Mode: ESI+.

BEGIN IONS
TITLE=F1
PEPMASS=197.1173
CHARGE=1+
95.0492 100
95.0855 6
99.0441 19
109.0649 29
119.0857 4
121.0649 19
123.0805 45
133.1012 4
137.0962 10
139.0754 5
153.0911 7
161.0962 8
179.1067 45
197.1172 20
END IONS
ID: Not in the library, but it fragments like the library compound (C=CCc1cc(OC)c(O)cc1C) offset by +18.0106 = +H2O. Ion formula C11H17O3+. Treat the relationship as a lead only. RT = 3.4 min.
Annotated peaks: 95.0492 C6H7O+; 95.0855 C7H11+; 109.0649 C7H9O+; 119.0857 C9H11+; 121.0649 C8H9O+; 137.0962 C9H13O+; 139.0754 C8H11O2+; 161.0962 C11H13O+; 179.1067 C11H15O2+; 197.1172 precursor

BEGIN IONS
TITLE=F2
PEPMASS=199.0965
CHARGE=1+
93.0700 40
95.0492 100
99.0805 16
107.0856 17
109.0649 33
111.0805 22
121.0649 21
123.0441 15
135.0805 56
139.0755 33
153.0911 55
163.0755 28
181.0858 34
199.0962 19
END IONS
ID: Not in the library, but it fragments like Hydroxyphenyllactic acid (O=C(O)C(O)Cc1ccc(O)cc1) offset by +16.0313 = +CH4. Ion C10H15O4+, neutral C10H14O4. The scaffold is a hypothesis. RT = 2.5 min.
Annotated peaks: 93.0700 C7H9+; 95.0492 C6H7O+; 107.0856 C8H11+; 109.0649 C7H9O+; 111.0805 C7H11O+; 121.0649 C8H9O+; 123.0441 C7H7O2+; 139.0755 C8H11O2+; 153.0911 C9H13O2+; 163.0755 C10H11O2+; 181.0858 C10H13O3+; 199.0962 precursor

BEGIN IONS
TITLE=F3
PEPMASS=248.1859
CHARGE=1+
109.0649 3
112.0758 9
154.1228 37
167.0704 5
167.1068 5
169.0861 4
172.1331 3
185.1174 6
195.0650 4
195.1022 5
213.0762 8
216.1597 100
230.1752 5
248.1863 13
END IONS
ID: The ion is C12H26NO4+. (p = 0.98). RT = 1.7 min.
Annotated peaks: 112.0758 C6H10NO+; 154.1228 C9H16NO+; 167.1068 C10H15O2+; 185.1174 C10H17O3+; 216.1597 C11H22NO3+; 230.1752 C12H24NO3+; 248.1863 precursor

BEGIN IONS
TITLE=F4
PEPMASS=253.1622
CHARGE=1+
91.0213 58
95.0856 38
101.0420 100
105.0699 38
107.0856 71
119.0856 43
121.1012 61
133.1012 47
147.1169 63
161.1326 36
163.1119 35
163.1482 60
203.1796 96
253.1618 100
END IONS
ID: Best ion formula, uncertain: C15H25OS+. (p = 0.58). RT = 9.8 min.
Annotated peaks: 91.0213 C3H7OS+; 95.0856 C7H11+; 101.0420 C5H9S+; 105.0699 C8H9+; 107.0856 C8H11+; 119.0856 C9H11+; 147.1169 C11H15+; 161.1326 C12H17+; 163.1119 C11H15O+; 163.1482 C12H19+; 203.1796 C15H23+; 253.1618 precursor

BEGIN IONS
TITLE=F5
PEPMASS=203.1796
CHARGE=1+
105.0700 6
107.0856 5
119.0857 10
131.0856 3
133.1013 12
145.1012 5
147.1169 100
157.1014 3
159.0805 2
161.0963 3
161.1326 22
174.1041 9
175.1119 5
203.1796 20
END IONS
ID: The ion is C15H23+. (p = 1.00). RT = 10.0 min.
Annotated peaks: 105.0700 C8H9+; 107.0856 C8H11+; 119.0857 C9H11+; 145.1012 C11H13+; 147.1169 C11H15+; 161.1326 C12H17+; 203.1796 precursor

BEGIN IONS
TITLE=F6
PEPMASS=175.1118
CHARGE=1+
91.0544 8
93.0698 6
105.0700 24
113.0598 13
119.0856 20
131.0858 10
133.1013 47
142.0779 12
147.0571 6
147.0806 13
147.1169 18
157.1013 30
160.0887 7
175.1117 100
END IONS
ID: The ion is C12H15O+. (p = 1.00). RT = 4.2 min.
Annotated peaks: 91.0544 C7H7+; 93.0698 C7H9+; 105.0700 C8H9+; 119.0856 C9H11+; 131.0858 C10H11+; 142.0779 C11H10+•; 147.0806 C10H11O+; 147.1169 C11H15+; 157.1013 C12H13+; 160.0887 C11H12O+•; 175.1117 precursor

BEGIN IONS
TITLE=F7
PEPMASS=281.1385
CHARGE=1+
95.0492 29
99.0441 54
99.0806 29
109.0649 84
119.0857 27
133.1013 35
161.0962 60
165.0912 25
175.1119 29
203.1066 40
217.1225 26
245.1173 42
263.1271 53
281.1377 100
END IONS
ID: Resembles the [M+H-2H2O]+ spectrum of Dihydroartemisinin (CC1CCC2C(C)C(O)OC3OC4(C)CCC1C32OO4, m/z 249.1485); the precursor differs by +O2. Ion formula C15H21O5+. Treat the relationship as a lead only. RT = 4.0 min.
Annotated peaks: 95.0492 C6H7O+; 99.0441 C5H7O2+; 109.0649 C7H9O+; 119.0857 C9H11+; 161.0962 C11H13O+; 165.0912 C10H13O2+; 175.1119 C12H15O+; 203.1066 C13H15O2+; 217.1225 C14H17O2+; 245.1173 C15H17O3+; 263.1271 C15H19O4+; 281.1377 precursor

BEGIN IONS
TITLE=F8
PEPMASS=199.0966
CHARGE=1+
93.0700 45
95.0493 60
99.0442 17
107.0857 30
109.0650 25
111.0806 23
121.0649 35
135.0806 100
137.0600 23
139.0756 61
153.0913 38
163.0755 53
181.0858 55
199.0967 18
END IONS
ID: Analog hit: Hydroxyphenyllactic acid | O=C(O)C(O)Cc1ccc(O)cc1 | [M+H]+ | delta +16.0313 | +CH4. So [M+H]+ of C10H14O4. Treat the relationship as a lead only. RT = 1.8 min.
Annotated peaks: 93.0700 C7H9+; 95.0493 C6H7O+; 107.0857 C8H11+; 109.0650 C7H9O+; 111.0806 C7H11O+; 121.0649 C8H9O+; 137.0600 C8H9O2+; 139.0756 C8H11O2+; 153.0913 C9H13O2+; 163.0755 C10H11O2+; 181.0858 C10H13O3+; 199.0967 precursor

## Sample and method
Source given for the study: environmental samples
Mass spectrometer: Q Exactive
Preparation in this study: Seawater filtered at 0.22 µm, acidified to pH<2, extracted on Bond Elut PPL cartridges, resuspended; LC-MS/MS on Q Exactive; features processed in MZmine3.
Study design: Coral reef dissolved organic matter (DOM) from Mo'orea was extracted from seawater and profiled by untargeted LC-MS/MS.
Material: seawater DOM (PPL extract)
Setting: coral reef, Mo'orea
Method: Q Exactive LC-MS/MS, PPL extract
Study: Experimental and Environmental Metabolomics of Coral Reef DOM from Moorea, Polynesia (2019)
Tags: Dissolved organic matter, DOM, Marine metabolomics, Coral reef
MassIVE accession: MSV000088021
